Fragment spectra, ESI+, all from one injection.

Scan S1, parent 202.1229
56.9655 0.7
60.0452 1.8 "C2H6NO+"
67.0546 4.0 "C5H7+"
69.0707 1.5 "C5H9+"
81.0705 0.8
84.0444 2.8 "C4H6NO+"
84.0809 3.6 "C5H10N+"
86.0967 4.3 "C5H12N+"
91.0547 0.8
93.0703 0.7
95.0865 2.5 "C7H11+"
109.1012 7.6 "C8H13+ (C5H3NO lost)"
110.1059 0.7
119.0869 1.8 "C9H11+ (C4H5NO lost)"
121.0666 0.7
126.0551 2.9
137.0475 2.0
138.0561 0.8
155.1077 0.7
156.0643 1.8
159.1173 1.1 "C12H15+ (HNCO lost)"
161.1338 0.9
165.0695 1.7
173.1172 3.5
174.0553 8.7
174.0915 27.3 "C11H12NO+ (C2H4 lost)"
175.0950 4.2
202.1229 100.0 "C13H16NO+ precursor"
Call: Ion formula C13H16NO+; adduct and structure open. (p = 0.92). It comes off at 151 s.

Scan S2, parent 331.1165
70.0653 4.5
72.0810 4.6
81.0700 4.3 "C6H9+"
84.0452 2.6
84.0808 7.8
86.0965 8.7
105.0710 1.9
107.0491 4.3 "C7H7O+"
107.0867 2.3
110.0725 2.3
116.0722 3.0
120.0823 3.8
121.0664 4.2
123.0441 18.9 "C7H7O2+"
123.1169 3.7
130.0880 2.0
137.0620 2.0
143.0945 3.5
149.0598 100.0 "C9H9O2+"
150.0632 10.8
161.0595 8.0 "C10H9O2+"
165.0569 9.0
173.1315 2.1
202.1102 2.3
295.0953 7.3 "C18H15O4+ (2 H2O lost)"
296.1049 2.2
313.1059 9.6 "C18H17O5+ (H2O lost)"
314.1088 2.7
Call: C18H19O6+; most likely C18H18O6 as [M+H]+. No structure assigned. Likely class: Furanoid lignans. (p = 0.95). It comes off at 157 s.
Chance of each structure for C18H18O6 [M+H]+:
3,4-bis[(3,4-dihydroxyphenyl)methyl]oxolan-2-one, O=C1OCC(Cc2ccc(O)c(O)c2)C1Cc1ccc(O)c(O)c1 0.13
O=C1OCC(Cc2cc(O)cc(O)c2)C1Cc1cc(O)cc(O)c1 (in silico) 0.06
something else 0.81

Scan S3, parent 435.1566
70.0654 18.1 "C4H8N+"
72.0810 14.6 "C4H10N+"
81.0705 2.9 "C6H9+"
84.0449 2.9 "C4H6NO+"
84.0809 15.4 "C5H10N+"
86.0965 35.1 "C5H12N+"
89.0606 5.2 "C4H9O2+"
95.0499 2.8 "C6H7O+"
104.0535 2.2 "C4H10NS+"
107.0502 2.9 "C7H7O+"
107.0863 1.9 "C8H11+"
110.0726 4.7
116.0709 6.5 "C5H10NO2+"
120.0809 13.6 "C8H10N+"
121.1019 1.6 "C9H13+"
123.0455 3.9 "C7H7O2+"
129.1026 6.3 "C6H13N2O+"
130.0878 4.7
133.0868 1.6 "C6H13O3+"
136.0777 4.1
149.0253 4.5
171.1158 1.8
203.0705 10.8
305.0983 8.6
333.0921 1.8 "C16H17N2O4S+"
361.0889 3.4
417.1531 4.2
435.1563 100.0 "C19H28N2NaO6S+ precursor"
Call: C19H28N2NaO6S+; most likely C19H28N2O6S as [M+Na]+. No structure assigned. Another ion of the same compound would help confirm this. (p = 0.92). It comes off at 168 s.

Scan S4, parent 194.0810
58.0656 23.0 "C3H8N+"
67.0551 5.9 "C5H7+"
69.0707 7.2 "C5H9+"
80.0500 5.1 "C5H6N+"
81.0699 10.2 "C6H9+"
91.0550 5.7 "C7H7+"
93.0708 9.8 "C7H9+"
95.0864 6.0 "C7H11+ (C3HNO3 lost)"
105.0709 6.2 "C8H9+ (C2H3NO3 lost)"
106.0651 20.5 "C7H8N+ (C3H4O3 lost)"
107.0866 6.1 "C8H11+ (C2HNO3 lost)"
108.0819 6.7 "C7H10N+ (C3H2O3 lost)"
113.9650 8.1
122.0980 7.9
123.0692 6.1
124.0406 6.3 "C6H6NO2+ (C4H6O lost)"
124.0770 6.6 "C7H10NO+ (C3H2O2 lost)"
133.1012 16.1
135.0442 78.6 "C8H7O2+ (C2H5NO lost)"
135.1186 8.6
136.0494 6.8
136.0771 4.1 "C8H10NO+ (C2H2O2 lost)"
145.0286 21.7 "C9H5O2+ (CH7NO lost)"
150.0914 100.0 "C9H12NO+ (CO2 lost)"
151.0948 12.1
168.1032 4.6
177.0545 33.1 "C10H9O3+ (NH3 lost)"
194.0815 51.3 "C10H12NO3+ precursor"
Call: Best ion formula, uncertain: C10H12NO3+. (p = 0.54). It comes off at 169 s.

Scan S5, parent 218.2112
67.0548 1.3 "C5H7+"
70.0659 4.4
81.0706 1.4 "C6H9+"
84.0810 4.8
88.0757 8.5
91.0549 1.6
93.0704 1.2 "C7H9+"
95.0863 3.7 "C7H11+"
102.0923 3.6
106.0874 5.4
119.0865 1.3
131.0872 1.2
142.0874 1.2
159.1185 2.7
164.1083 1.1
172.1177 4.2
172.9548 3.1
173.1345 1.4
173.1511 3.5
174.1563 5.1
175.0771 1.2
178.0476 1.2
187.0537 1.4
200.1285 4.8
200.1869 1.2
200.2010 5.8 "C12H26NO+ (H2O lost)"
203.1432 6.8
218.2114 100.0 "C12H28NO2+ precursor"
Call: Ion formula C12H28NO2+; adduct and structure open. (p = 1.00). It comes off at 173 s.

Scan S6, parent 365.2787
70.0652 1.3
72.0810 1.7
81.0698 1.1
84.0808 8.8 "C5H10N+"
86.0965 5.9 "C5H12N+"
93.0698 1.4
95.0853 1.4
107.0854 1.4
129.1025 3.4
130.0500 1.5
130.0864 17.6 "C6H12NO2+"
131.0893 1.1
147.0757 1.8
147.1129 38.4 "C6H15N2O2+"
148.1170 2.6
149.0961 1.0
203.1432 2.4
219.1743 100.0 "C15H23O+"
220.1776 18.8
221.1812 1.2
260.0365 1.8
349.2004 1.4
365.2800 7.5 "C21H37N2O3+ precursor"
Call: C21H37N2O3+; most likely C21H36N2O3 as [M+H]+. No structure assigned. Likely class: Carboxylic acids and derivatives. (p = 0.98). It comes off at 187 s.
Chance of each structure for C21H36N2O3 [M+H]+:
CC(C)(C)c1cc(CNCCCCC(N)C(=O)O)cc(C(C)(C)C)c1O (in silico) 0.20
something else 0.80

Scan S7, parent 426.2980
70.0654 4.1 "C4H8N+"
72.0815 3.0 "C4H10N+"
81.0707 2.8 "C6H9+"
83.0608 1.2
83.0863 1.1
84.0808 3.6 "C5H10N+"
86.0964 10.3 "C5H12N+"
93.0709 2.5 "C7H9+"
95.0602 6.9 "C5H7N2+"
95.0864 2.9 "C7H11+"
107.0865 2.4 "C8H11+"
109.1024 3.0 "C8H13+"
110.0714 57.2 "C5H8N3+"
111.0757 2.6
112.0869 6.0 "C5H10N3+"
114.0674 2.7
116.0708 3.7 "C5H10NO2+"
118.0872 1.1
120.0821 2.7 "C8H10N+"
121.1021 1.2
133.0627 2.8
149.0975 1.3
156.0766 25.5 "C6H10N3O2+"
213.1626 1.2
380.2905 16.3 "C21H38N3O3+ (CH2O2 lost)"
381.2930 4.6
382.3127 1.2
426.2965 100.0 "C22H40N3O5+ precursor"
Call: C22H40N3O5+ fits the precursor and fragments; [M+H]+ of C22H39N3O5. Structure not assigned. It comes off at 194 s.

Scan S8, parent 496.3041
60.0817 1.8
70.0654 2.9
72.0811 2.1
84.0816 1.7
86.0965 13.4 "C5H12N+"
89.0597 4.2 "C4H9O2+"
104.1070 13.8 "C5H14NO+"
107.0867 1.4
110.0714 2.3
120.0823 1.6
125.0000 3.0
126.0221 11.9
133.0879 2.1
149.0977 1.1
156.0786 1.6
159.1187 1.5
161.1344 1.2
184.0735 100.0 "C5H15NO4P+"
185.0771 5.9
208.0669 1.1
227.1448 1.1
337.2515 3.0
447.3545 1.3
462.2669 2.8
478.2966 2.8
480.2867 2.0
496.3085 1.5 "C23H47NO8P+ precursor"
Call: C23H47NO8P+; most likely C23H46NO8P as [M+H]+. No structure assigned. Likely class: Glycerophospholipids. (p = 0.94). It comes off at 197 s.

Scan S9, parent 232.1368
55.0550 2.5
67.0552 5.8 "C5H7+"
69.0707 7.5 "C5H9+"
72.0815 2.8
74.0067 6.4 "C2H4NS+"
81.0708 6.2 "C6H9+"
84.0818 6.5 "C5H10N+"
86.0973 6.7 "C5H12N+"
88.0220 4.8 "C3H6NS+"
93.0706 3.3
95.0864 3.1
105.0708 3.4
107.0867 5.6 "C8H11+"
109.1024 9.3 "C8H13+"
121.1027 2.6
133.1025 2.5
145.1031 2.6
149.0756 3.1
155.1084 2.3
156.1040 5.7
173.1195 10.4
173.1333 5.1
186.0949 2.7
186.1314 100.0 "C10H20NS+ (CH2O2 lost)"
187.1367 10.5
188.1285 2.3
216.1411 2.7
232.1363 37.4 "C11H22NO2S+ precursor"
Call: C11H22NO2S+; most likely C11H21NO2S as [M+H]+. No structure assigned. (p = 0.97). It comes off at 199 s.

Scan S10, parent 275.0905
55.0549 3.9
79.0549 3.7
81.0708 8.7 "C6H9+"
84.0812 4.8
93.0708 10.5 "C7H9+"
95.0865 10.5 "C7H11+"
105.0710 11.3 "C8H9+"
107.0500 7.6 "C7H7O+"
107.0866 7.9 "C8H11+"
119.0872 11.3
121.0649 55.1 "C8H9O+"
121.1018 5.7
123.0441 16.4 "C7H7O2+"
133.1027 10.0
143.0746 4.5
147.1185 3.7
149.0598 100.0 "C9H9O2+"
150.0633 14.5
153.0559 4.1 "C8H9O3+"
163.0387 14.9 "C9H7O3+"
165.0571 3.4
181.0513 4.0
229.0898 14.0
244.0419 45.2
245.0491 4.0
257.0844 8.8
257.1936 3.7
258.1879 6.8
Call: C15H15O5+; most likely C15H14O5 as [M+H]+. No structure assigned. Likely class: Stilbenes. (p = 0.93). It comes off at 210 s.
Chance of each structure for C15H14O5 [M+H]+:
6'-Hydroxy-O-desmethylangolensin, CC(C(=O)c1c(O)cc(O)cc1O)c1ccc(O)cc1 0.27
3'-Hydroxy-O-desmethylangolensin, CC(C(=O)c1ccc(O)c(O)c1O)c1ccc(O)cc1 0.17
5'-Hydroxy-O-desmethylangolensin, CC(C(=O)c1cc(O)c(O)cc1O)c1ccc(O)cc1 0.14
2,5-dihydroxy-4-[1-(4-hydroxyphenyl)ethyl]benzoic acid, CC(c1ccc(O)cc1)c1cc(O)c(C(=O)O)cc1O 0.04
something else 0.38

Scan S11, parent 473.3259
81.0700 78.3 "C6H9+"
93.0699 48.7 "C7H9+"
95.0854 95.1 "C7H11+"
105.0700 52.7 "C8H9+"
107.0855 94.1 "C8H11+"
109.1012 70.6 "C8H13+"
119.0855 80.0 "C9H11+"
121.1012 78.1 "C9H13+"
131.0858 39.4 "C10H11+"
133.1013 87.1 "C10H13+"
135.1170 52.7 "C10H15+"
145.1013 83.5 "C11H13+"
147.1169 68.6 "C11H15+"
157.1033 43.7
159.1168 100.0 "C12H15+"
161.1325 87.8 "C12H17+"
171.1169 50.4 "C13H15+"
173.1326 95.8 "C13H17+"
175.1484 65.6 "C13H19+"
177.1274 51.8
185.1326 57.2 "C14H17+"
187.1483 68.7 "C14H19+"
189.1277 44.4 "C13H17O+"
189.1639 43.9 "C14H21+"
191.1459 41.8
201.1638 64.7 "C15H21+"
217.1620 39.2
473.3284 44.8 "C29H45O5+ precursor"
Call: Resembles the [M+H]+ spectrum of ilexgeninA (CC1CCC2(C(=O)O)CCC3(C)C(=CCC4C5(C)CCC(O)C(C)(C(=O)O)C5CCC43C)C2C1(C)O, m/z 503.3367); the precursor differs by -CH2O. Ion C29H45O5+, neutral C29H44O5. Treat the relationship as a lead only. It comes off at 231 s.

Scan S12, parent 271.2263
55.0547 41.9 "C4H7+"
57.0703 17.7 "C4H9+"
67.0546 37.5 "C5H7+"
69.0702 100.0 "C5H9+"
81.0700 81.6 "C6H9+"
83.0856 88.5 "C6H11+"
93.0700 35.6 "C7H9+"
95.0855 93.0 "C7H11+"
97.0649 18.1 "C6H9O+"
97.1012 92.0 "C7H13+"
105.0699 23.6 "C8H9+"
107.0856 33.0 "C8H11+"
109.1013 57.3 "C8H13+"
111.1169 38.6
113.9638 15.8
119.0857 31.2 "C9H11+"
121.1014 62.4 "C9H13+"
123.1169 21.0 "C9H15+"
133.1015 39.7 "C10H13+"
135.1171 62.4 "C10H15+"
137.1327 20.3 "C10H17+"
139.1121 16.8
147.1171 35.2 "C11H15+"
151.1117 15.1
161.1324 31.7
217.1952 57.1 "C16H25+ (3 H2O lost)"
235.2058 44.8 "C16H27O+ (2 H2O lost)"
253.2165 20.4 "C16H29O2+ (H2O lost)"
Call: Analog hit: Nephrosteranic acid | CCCCCCCCCCCC1OC(=O)C(C)C1C(=O)O | [M+H]+ | delta -27.9949 | -CO. Formula C16H30O3, [M+H]+. Treat the relationship as a lead only. It comes off at 240 s.

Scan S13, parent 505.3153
81.0700 33.3 "C6H9+"
93.0699 29.3 "C7H9+"
95.0856 52.3 "C7H11+"
107.0856 57.6 "C8H11+"
109.1013 48.2 "C8H13+"
119.0857 60.5 "C9H11+"
121.1013 54.8 "C9H13+"
133.1013 52.2 "C10H13+"
145.1015 54.2 "C11H13+"
147.1171 52.4 "C11H15+"
149.1325 36.7 "C11H17+"
157.1011 33.3 "C12H13+"
159.1168 60.4 "C12H15+"
161.1324 49.9 "C12H17+"
171.1167 34.3 "C13H15+"
173.1326 100.0 "C13H17+"
175.1483 45.0 "C13H19+"
177.1278 30.2 "C12H17O+"
185.1327 48.7 "C14H17+"
187.1485 62.4 "C14H19+"
191.1431 61.8 "C13H19O+"
199.1484 34.0 "C15H19+"
205.1617 25.7
209.1567 31.1
233.1533 34.0 "C15H21O2+"
451.2826 30.8 "C29H39O4+ (3 H2O lost)"
469.2933 33.5 "C29H41O5+ (2 H2O lost)"
489.3236 26.1
Call: C29H45O7+; most likely C29H44O7 as [M+H]+. No structure assigned. (p = 0.96). It comes off at 242 s.

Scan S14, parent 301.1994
67.0551 23.8 "C5H7+"
69.0704 11.4 "C5H9+"
81.0700 72.9 "C6H9+"
83.0856 47.2 "C6H11+"
93.0708 24.0 "C7H9+"
95.0856 100.0 "C7H11+"
97.1021 22.6 "C7H13+"
107.0867 31.3 "C8H11+"
109.1013 74.9 "C8H13+"
119.0871 28.8
121.1013 40.2 "C9H13+"
123.0812 10.5 "C8H11O+"
123.1185 28.4
125.0969 11.1 "C8H13O+"
131.0866 11.1 "C10H11+"
133.1027 10.3
135.1171 39.2 "C10H15+"
137.0616 11.4
139.0755 66.0 "C8H11O2+"
145.1029 27.7
153.0929 27.4
180.1046 54.6
201.1642 67.9 "C15H21+"
219.1747 50.5 "C15H23O+ (CH6O4 lost)"
237.1847 85.2 "C15H25O2+ (CH2O2 + H2O lost)"
247.1723 20.4
265.1793 37.7 "C16H25O3+ (2 H2O lost)"
269.1231 47.8
Call: C16H29O5+; most likely C16H28O5 as [M+H]+. No structure assigned. (p = 0.96). It comes off at 245 s.
Chance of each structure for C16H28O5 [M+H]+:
O=C(O)CCCCCCCC(=O)CCCCCCC(=O)O (in silico) 0.11
something else 0.89

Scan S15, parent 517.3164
81.0700 30.8 "C6H9+"
95.0855 54.2 "C7H11+"
105.0712 21.5 "C8H9+"
107.0856 40.9 "C8H11+"
109.1013 32.6 "C8H13+"
111.0805 35.7 "C7H11O+"
119.0858 33.2 "C9H11+"
121.1013 57.9 "C9H13+"
133.1031 36.9
135.1170 20.8 "C10H15+"
145.1014 43.8 "C11H13+"
147.1171 41.1 "C11H15+"
159.1169 43.6 "C12H15+"
161.1347 36.2
173.1351 70.4
175.1484 100.0 "C13H19+"
187.1484 64.2 "C14H19+"
189.1643 22.6 "C14H21+"
191.1432 31.9 "C13H19O+"
201.1648 24.2 "C15H21+"
215.1432 26.6 "C15H19O+"
217.1590 24.1 "C15H21O+"
221.1570 23.1
233.1538 24.6 "C15H21O2+"
407.2950 25.8 "C28H39O2+"
435.2911 37.1 "C29H39O3+ (CH6O4 lost)"
453.3014 37.4 "C29H41O4+ (CH2O2 + H2O lost)"
481.2951 24.4 "C30H41O5+ (2 H2O lost)"
Call: C30H45O7+; most likely C30H44O7 as [M+H]+. No structure assigned. Likely class: Prenol lipids. (p = 0.97). It comes off at 266 s.

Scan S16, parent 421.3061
67.0546 14.4 "C5H7+"
72.0816 9.0 "C4H10N+"
81.0701 22.3 "C6H9+"
95.0856 18.3 "C7H11+"
107.0856 11.4 "C8H11+"
109.1014 10.3 "C8H13+"
114.0914 40.6 "C6H12NO+"
119.0869 9.5 "C9H11+"
121.1015 10.8 "C9H13+"
123.1183 10.5
131.1182 26.3 "C6H15N2O+"
133.1026 8.4 "C10H13+"
145.1018 10.4 "C11H13+"
147.0807 17.8 "C10H11O+"
149.0979 8.3
151.0773 9.1
159.1190 8.2
161.0983 8.1
163.0753 13.5 "C10H11O2+"
175.0758 21.6 "C11H11O2+"
175.1142 8.7
231.1496 36.4 "C14H19N2O+"
245.1904 14.0 "C17H25O+"
255.1745 13.4
273.1841 15.3 "C18H25O2+"
344.2592 11.8 "C22H34NO2+ (C2H7NO2 lost)"
403.2956 100.0 "C24H39N2O3+ (H2O lost)"
404.2992 32.5
Call: C24H41N2O4+; most likely C24H40N2O4 as [M+H]+. No structure assigned. (p = 0.82). It comes off at 279 s.

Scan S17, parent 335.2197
57.0706 0.9 "C4H9+"
67.0549 1.0 "C5H7+"
69.0707 2.0 "C5H9+"
81.0708 2.7 "C6H9+"
83.0860 0.9 "C6H11+"
91.0549 0.9 "C7H7+"
93.0707 2.3 "C7H9+"
95.0863 2.7 "C7H11+"
105.0708 2.2 "C8H9+"
107.0867 2.1 "C8H11+"
109.1023 1.9 "C8H13+"
119.0866 1.0 "C9H11+"
121.1029 2.1
131.0871 0.8
133.1030 2.2
145.1032 0.9
149.0971 0.9 "C10H13O+"
149.1335 0.8 "C11H17+"
159.1179 1.0 "C12H15+"
171.1189 0.9
176.1448 0.9
195.1022 0.8
225.1125 0.8
255.1773 0.8
294.2461 0.8
317.2143 1.9
319.2474 1.0
335.2187 100.0 "C20H31O4+ precursor"
Call: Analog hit: FA 20:4;O | [M+H-H2O]+ | delta +31.9898 | +O2. That gives C20H31O4+. The link is tentative. It comes off at 290 s.

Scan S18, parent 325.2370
67.0546 32.1 "C5H7+"
69.0703 30.5 "C5H9+"
79.0551 26.0 "C6H7+"
81.0700 54.2 "C6H9+"
91.0542 28.8 "C7H7+"
93.0700 38.4 "C7H9+"
95.0855 58.0 "C7H11+"
98.9843 28.2
105.0699 27.7 "C8H9+"
107.0869 37.3 "C8H11+"
109.1013 46.2 "C8H13+"
111.0817 24.3 "C7H11O+"
117.0716 21.0
119.0859 38.9 "C9H11+"
121.1014 34.4 "C9H13+"
131.0859 27.7 "C10H11+"
133.1016 38.2 "C10H13+"
135.1186 25.7
145.1013 71.5 "C11H13+"
147.1171 100.0 "C11H15+"
159.1190 28.0
163.1139 22.0
165.1299 25.8
173.1353 29.6
257.1941 24.3
275.1999 90.5 "C18H27O2+ (CH6O2 lost)"
276.2034 31.1
307.2433 26.9
Call: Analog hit: FA 18:2;O3 | [M+H-H2O]+ | delta +14.0157 | +CH2. Ion formula C19H33O4+. Most simply one more CH2 (methylated form or homolog), position undetermined. The link is tentative. It comes off at 292 s.

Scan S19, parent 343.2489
57.0703 13.2 "C4H9+"
67.0546 23.0 "C5H7+"
69.0701 24.9 "C5H9+"
81.0700 45.5 "C6H9+"
83.0858 16.0 "C6H11+"
93.0700 24.3 "C7H9+"
95.0856 50.0 "C7H11+"
97.1012 19.0 "C7H13+"
107.0856 25.0 "C8H11+"
109.1024 37.1 "C8H13+"
119.0857 12.6 "C9H11+"
121.1013 37.9 "C9H13+"
123.1168 18.5 "C9H15+"
125.0962 13.4 "C8H13O+"
133.0608 14.7
133.1014 22.0 "C10H13+"
135.1170 21.9 "C10H15+"
139.1136 18.0
145.1019 12.9 "C11H13+"
147.1169 16.0 "C11H15+"
149.1345 12.0
153.0910 12.6 "C9H13O2+"
167.1090 18.6
203.1276 12.6 "C10H19O4+"
275.1999 59.4 "C18H27O2+ (CH8O3 lost)"
276.2037 14.9
293.2105 100.0 "C18H29O3+ (CH6O2 lost)"
294.2146 24.8
Call: C19H35O5+; most likely C19H34O5 as [M+H]+. No structure assigned. (p = 0.90). It comes off at 309 s.
Chance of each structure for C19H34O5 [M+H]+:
13-Hydroxy-9-methoxy-10-oxo-11-octadecenoic acid, CCCCCC(O)C=CC(=O)C(CCCCCCCC(=O)O)OC 0.09
something else 0.91

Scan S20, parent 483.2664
55.0548 4.5 "C4H7+"
57.0339 5.0 "C3H5O+"
57.0704 7.3 "C4H9+"
67.0546 6.7 "C5H7+"
69.0702 13.3 "C5H9+"
71.0859 5.7 "C5H11+"
81.0700 13.8 "C6H9+"
83.0857 13.7 "C6H11+"
85.1020 3.6
89.0597 6.5 "C4H9O2+"
93.0699 4.3 "C7H9+"
95.0855 12.1 "C7H11+"
97.1012 9.1 "C7H13+"
98.9842 17.8 "H4O4P+"
104.1070 5.4
107.0855 5.2 "C8H11+"
109.1013 6.5 "C8H13+"
121.1014 8.9 "C9H13+"
123.1170 3.9
133.0863 4.5 "C6H13O3+"
135.1169 6.3 "C10H15+"
155.0105 38.2 "C3H8O5P+"
173.0214 6.5 "C3H10O6P+"
229.0468 4.2 "C6H14O7P+"
311.2232 4.4 "C18H31O4+"
311.2573 100.0 "C19H35O3+"
312.2605 27.7
447.2515 4.0
Call: C22H44O9P+; most likely C22H43O9P as [M+H]+. No structure assigned. Likely class: Glycerophospholipids. (p = 0.95). It comes off at 313 s.

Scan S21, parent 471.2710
57.0340 2.7
57.0703 10.4 "C4H9+"
67.0545 3.2
69.0701 6.5 "C5H9+"
71.0858 9.2 "C5H11+"
81.0700 7.1 "C6H9+"
83.0856 5.0 "C6H11+"
85.1012 6.5 "C6H13+"
95.0855 10.4 "C7H11+"
97.1012 3.6
98.9842 5.7 "H4O4P+"
107.0856 2.0
109.1012 7.5 "C8H13+"
111.1169 2.4
121.1013 2.2
123.1169 3.6
133.1011 2.0
135.1173 2.0
155.0104 13.7 "C3H8O5P+"
173.0210 2.6
173.1322 2.0
175.1483 2.6
187.1481 2.4
299.2102 3.3
299.2258 4.4
299.2572 100.0 "C18H35O3+"
300.2606 22.8
435.2502 4.0 "C21H40O7P+ (2 H2O lost)"
Call: Lipid LPG 15:0 (C21H43O9P, [M+H]+); chains and positions are not fixed. (p = 0.91). It comes off at 316 s.

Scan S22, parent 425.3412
81.0700 45.7 "C6H9+"
85.0285 40.2
93.0698 29.3 "C7H9+"
95.0855 100.0 "C7H11+"
105.0699 28.7 "C8H9+"
107.0855 57.0 "C8H11+"
109.1012 77.6 "C8H13+"
119.0857 51.0 "C9H11+"
121.1013 94.0 "C9H13+"
123.1169 25.0 "C9H15+"
133.1013 61.5 "C10H13+"
135.1170 46.6 "C10H15+"
145.1012 29.5 "C11H13+"
147.1170 48.0 "C11H15+"
149.1326 68.1 "C11H17+"
159.1168 34.9 "C12H15+"
161.1324 58.6 "C12H17+"
163.1480 29.8 "C12H19+"
173.1326 33.3 "C13H17+"
175.1483 54.3 "C13H19+"
177.1639 67.4 "C13H21+"
187.1482 31.1 "C14H19+"
189.1640 72.0 "C14H21+"
201.1640 36.2 "C15H21+"
203.1797 46.1 "C15H23+"
205.1588 43.1 "C14H21O+"
249.1846 52.1 "C16H25O2+"
425.3413 31.6 "C29H45O2+ precursor"
Call: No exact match. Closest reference: a known compound, CC(=CCCC(C)C1CCC2(C)C3=CCC4C(C)(C)C(=O)CCC4(C)C3CCC12C)C(=O)O ([M+H]+ 455.3520), shifted by -30.0106 (-CH2O). Ion C29H45O2+, neutral C29H44O2. The scaffold is a hypothesis. It comes off at 318 s.

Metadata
Source: Mus musculus
MS platform: Q-Exactive
Study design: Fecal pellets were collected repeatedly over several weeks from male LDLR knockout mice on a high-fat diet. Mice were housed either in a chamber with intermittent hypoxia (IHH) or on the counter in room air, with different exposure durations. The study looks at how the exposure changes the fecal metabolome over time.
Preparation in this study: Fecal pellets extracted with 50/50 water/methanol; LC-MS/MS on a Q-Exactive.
Sample: treatment: intermittent hypoxia (IHH); extract: 50/50 water/methanol; cage: 10; dose: 4 weeks; setting: In chamber; medium: high-fat diet; genotype: LDLR knockout; material: feces; latitude and longitude as deposited: 32.84 N, 117.26 W; time: collection 1
Data set: Mouse Fecal Metabolites
Keywords: Mouse, Fecal, Feces
Repository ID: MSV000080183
